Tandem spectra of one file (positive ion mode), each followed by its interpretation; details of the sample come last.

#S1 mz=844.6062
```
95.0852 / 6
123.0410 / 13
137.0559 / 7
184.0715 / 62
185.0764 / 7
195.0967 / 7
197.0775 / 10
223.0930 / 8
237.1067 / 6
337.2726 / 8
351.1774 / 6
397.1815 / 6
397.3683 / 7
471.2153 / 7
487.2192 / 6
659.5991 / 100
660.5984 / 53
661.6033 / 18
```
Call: [M+H]+ of PS 40:2, C46H86NO10P (rule-based lipid annotation). tR 472 s.
Fragment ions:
  95.0852: C7H11+
  197.0775: C10H13O4+
  223.0930: C12H15O4+
  337.2726: C21H37O3+
  351.1774: C19H27O6+
  660.5984: C39H83NO4P+

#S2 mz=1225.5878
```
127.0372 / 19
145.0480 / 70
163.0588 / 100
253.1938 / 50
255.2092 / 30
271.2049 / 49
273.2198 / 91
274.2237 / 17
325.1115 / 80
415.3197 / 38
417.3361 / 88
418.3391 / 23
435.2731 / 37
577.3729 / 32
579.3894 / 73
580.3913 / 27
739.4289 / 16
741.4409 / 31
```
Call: Ion formula C57H93O28+; adduct and structure open. tR 271 s.
Fragment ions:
  127.0372: C6H7O3+
  145.0480: C6H9O4+
  163.0588: C6H11O5+
  253.1938: C19H25+
  255.2092: C19H27+
  271.2049: C19H27O+
  273.2198: C19H29O+
  325.1115: C12H21O10+
  415.3197: C27H43O3+
  417.3361: C27H45O3+
  435.2731: C25H39O6+
  741.4409: C39H65O13+

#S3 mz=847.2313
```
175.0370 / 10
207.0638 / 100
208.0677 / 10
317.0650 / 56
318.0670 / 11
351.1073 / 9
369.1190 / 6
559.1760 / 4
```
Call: Ion C39H43O21+, likely [M+H]+ of C39H42O21; structure open. Class: Flavonoids. tR 255 s.
Chance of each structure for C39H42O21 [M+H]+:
  COc1cc(-c2oc3cc(O)cc(O)c3c(=O)c2OC2OC(CO)C(O)C(O)C2OC2OC(COC(=O)C=Cc3cc(OC)c(O)c(OC)c3)C(O)C(O)C2O)ccc1O (in silico) 0.11
  isorhamnetin 3-(6''-(E)-sinapoylsophoroside), COc1cc(-c2oc3cc(O)cc(O)c3c(=O)c2OC2OC(COC(=O)C=Cc3cc(OC)c(O)c(OC)c3)C(O)C(O)C2OC2OC(CO)C(O)C(O)C2O)ccc1O 0.09
  other 0.80
Fragment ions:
  175.0370: C10H7O3+
  207.0638: C11H11O4+

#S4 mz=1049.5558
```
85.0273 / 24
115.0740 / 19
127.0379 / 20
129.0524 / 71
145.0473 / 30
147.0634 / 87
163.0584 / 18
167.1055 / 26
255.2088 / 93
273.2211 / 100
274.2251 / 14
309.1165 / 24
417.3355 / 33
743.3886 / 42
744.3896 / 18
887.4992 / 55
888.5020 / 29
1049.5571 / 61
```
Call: Protodioscin, C51H84O22, [M+H]+, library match (level 2). SMILES CC(CCC1(O)OC2CC3C4CC=C5CC(OC6OC(CO)C(OC7OC(C)C(O)C(O)C7O)C(O)C6OC6OC(C)C(O)C(O)C6O)CCC5(C)C4CCC3(C)C2C1C)COC1OC(CO)C(O)C(O)C1O A positional isomer or stereoisomer could give the same spectrum. Class: Lipids and lipid-like molecules / Steroids and steroid derivatives. tR 279 s.
Fragment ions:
  85.0273: C4H5O2+
  115.0740: C6H11O2+
  127.0379: C6H7O3+
  129.0524: C6H9O3+
  145.0473: C6H9O4+
  147.0634: C6H11O4+
  163.0584: C6H11O5+
  167.1055: C10H15O2+
  255.2088: C19H27+
  273.2211: C19H29O+
  309.1165: C12H21O9+
  417.3355: C27H45O3+
  743.3886: C30H63O20+

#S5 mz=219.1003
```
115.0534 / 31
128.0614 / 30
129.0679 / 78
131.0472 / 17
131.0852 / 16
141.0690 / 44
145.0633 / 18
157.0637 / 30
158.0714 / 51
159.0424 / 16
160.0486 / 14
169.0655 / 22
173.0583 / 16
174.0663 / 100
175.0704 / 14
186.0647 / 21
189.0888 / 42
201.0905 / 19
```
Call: Ion formula C13H15O3+; adduct and structure open. tR 258 s.
Fragment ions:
  115.0534: C9H7+
  129.0679: C10H9+ (loss of C3H6O3)
  131.0472: C9H7O+ (loss of C4H8O2)
  131.0852: C10H11+ (loss of C3H4O3)
  141.0690: C11H9+ (loss of C2H6O3)
  145.0633: C10H9O+ (loss of C3H6O2)
  157.0637: C11H9O+ (loss of C2H6O2)
  159.0424: C10H7O2+ (loss of C3H8O)
  173.0583: C11H9O2+ (loss of C2H6O)
  189.0888: C12H13O2+ (loss of CH2O)
  201.0905: C13H13O2+ (loss of H2O)

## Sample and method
Source given for the study: food metagenome
Acquired on: maXis
Preparation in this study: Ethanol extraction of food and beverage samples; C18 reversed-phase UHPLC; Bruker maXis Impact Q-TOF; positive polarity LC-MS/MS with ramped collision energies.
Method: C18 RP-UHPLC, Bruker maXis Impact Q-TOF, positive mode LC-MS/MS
Extract: ethanol
Material: food and beverage
Data set: Global Foodomics dataset 3500
